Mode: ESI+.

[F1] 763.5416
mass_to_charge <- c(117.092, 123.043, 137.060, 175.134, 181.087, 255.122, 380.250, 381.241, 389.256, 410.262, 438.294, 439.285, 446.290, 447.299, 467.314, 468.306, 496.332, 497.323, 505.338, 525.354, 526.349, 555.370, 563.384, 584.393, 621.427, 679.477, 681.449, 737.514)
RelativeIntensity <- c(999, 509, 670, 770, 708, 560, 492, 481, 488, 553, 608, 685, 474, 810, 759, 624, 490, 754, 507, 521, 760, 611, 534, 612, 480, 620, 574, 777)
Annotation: No annotation. RT 648 s.

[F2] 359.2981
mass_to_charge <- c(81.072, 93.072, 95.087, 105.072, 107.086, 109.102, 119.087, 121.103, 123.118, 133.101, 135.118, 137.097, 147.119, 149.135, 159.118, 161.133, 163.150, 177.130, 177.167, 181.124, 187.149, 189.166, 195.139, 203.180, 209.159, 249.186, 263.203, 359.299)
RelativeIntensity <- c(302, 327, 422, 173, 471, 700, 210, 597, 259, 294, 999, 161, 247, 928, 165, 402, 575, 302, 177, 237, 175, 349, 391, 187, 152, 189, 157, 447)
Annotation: The ion is C24H39O2+. Likely class: Steroids and steroid derivatives. RT 419 s.
Annotated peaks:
- 81.072 C6H9+
- 93.072 C7H9+
- 95.087 C7H11+
- 105.072 C8H9+
- 107.086 C8H11+
- 109.102 C8H13+
- 119.087 C9H11+
- 121.103 C9H13+
- 123.118 C9H15+
- 133.101 C10H13+
- 135.118 C10H15+
- 137.097 C9H13O+
- 149.135 C11H17+
- 159.118 C12H15+
- 161.133 C12H17+
- 163.150 C12H19+
- 177.130 C12H17O+
- 181.124 C11H17O2+
- 187.149 C14H19+
- 189.166 C14H21+
- 195.139 C12H19O2+
- 203.180 C15H23+
- 249.186 C16H25O2+
- 263.203 C17H27O2+ (loss of C7H12)
- 359.299 C24H39O2+ precursor

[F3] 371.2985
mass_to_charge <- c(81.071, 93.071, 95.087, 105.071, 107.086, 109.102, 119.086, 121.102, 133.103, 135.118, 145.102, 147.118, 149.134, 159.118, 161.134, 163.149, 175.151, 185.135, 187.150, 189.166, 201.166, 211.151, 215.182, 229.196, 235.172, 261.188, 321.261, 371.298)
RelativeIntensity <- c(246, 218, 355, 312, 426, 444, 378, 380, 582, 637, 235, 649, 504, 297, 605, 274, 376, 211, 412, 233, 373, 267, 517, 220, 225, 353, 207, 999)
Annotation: Ion formula probably C25H39O2+. Another ion of the same compound would help confirm this. RT 418 s.
Annotated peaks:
- 81.071 C6H9+
- 93.071 C7H9+
- 95.087 C7H11+
- 105.071 C8H9+
- 107.086 C8H11+
- 109.102 C8H13+
- 119.086 C9H11+
- 121.102 C9H13+
- 133.103 C10H13+
- 135.118 C10H15+
- 145.102 C11H13+
- 147.118 C11H15+
- 149.134 C11H17+
- 159.118 C12H15+
- 161.134 C12H17+
- 163.149 C12H19+
- 175.151 C13H19+
- 185.135 C14H17+
- 187.150 C14H19+
- 189.166 C14H21+
- 201.166 C15H21+
- 211.151 C16H19+
- 215.182 C16H23+
- 229.196 C17H25+
- 235.172 C15H23O2+
- 261.188 C17H25O2+
- 321.261 C24H33+ (loss of CH6O2)
- 371.298 C25H39O2+ precursor

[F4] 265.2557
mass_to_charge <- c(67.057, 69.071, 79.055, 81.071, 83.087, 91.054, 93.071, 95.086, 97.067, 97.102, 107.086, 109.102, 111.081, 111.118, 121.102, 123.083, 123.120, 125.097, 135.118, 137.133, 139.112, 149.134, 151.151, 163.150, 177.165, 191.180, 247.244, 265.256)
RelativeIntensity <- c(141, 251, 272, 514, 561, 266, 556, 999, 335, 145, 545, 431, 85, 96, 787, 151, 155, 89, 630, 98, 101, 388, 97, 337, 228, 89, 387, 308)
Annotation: The ion is C18H33O+. RT 431 s.
Annotated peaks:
- 69.071 C5H9+
- 79.055 C6H7+
- 81.071 C6H9+
- 83.087 C6H11+
- 91.054 C7H7+
- 93.071 C7H9+
- 95.086 C7H11+
- 97.067 C6H9O+
- 97.102 C7H13+
- 107.086 C8H11+
- 109.102 C8H13+
- 111.081 C7H11O+
- 111.118 C8H15+
- 121.102 C9H13+
- 125.097 C8H13O+
- 135.118 C10H15+
- 137.133 C10H17+
- 139.112 C9H15O+
- 149.134 C11H17+
- 163.150 C12H19+
- 177.165 C13H21+ (loss of C5H12O)
- 191.180 C14H23+ (loss of C4H10O)
- 247.244 C18H31+ (loss of H2O)
- 265.256 C18H33O+ precursor

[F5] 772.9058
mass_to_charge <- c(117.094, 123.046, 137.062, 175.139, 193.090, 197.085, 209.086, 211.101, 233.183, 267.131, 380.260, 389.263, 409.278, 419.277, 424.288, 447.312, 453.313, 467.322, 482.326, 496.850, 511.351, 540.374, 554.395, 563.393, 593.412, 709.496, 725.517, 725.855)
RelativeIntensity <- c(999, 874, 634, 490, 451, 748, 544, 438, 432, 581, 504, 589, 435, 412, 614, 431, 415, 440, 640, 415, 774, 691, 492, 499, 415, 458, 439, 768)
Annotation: Unassigned. RT 684 s.

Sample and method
Source: Mus musculus
MS platform: maXis
Preparation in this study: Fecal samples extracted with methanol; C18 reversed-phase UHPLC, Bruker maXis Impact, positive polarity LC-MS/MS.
Extract: methanol
Method: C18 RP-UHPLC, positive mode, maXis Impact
Material: feces
Study: SEED Mouse Fecal
Accession: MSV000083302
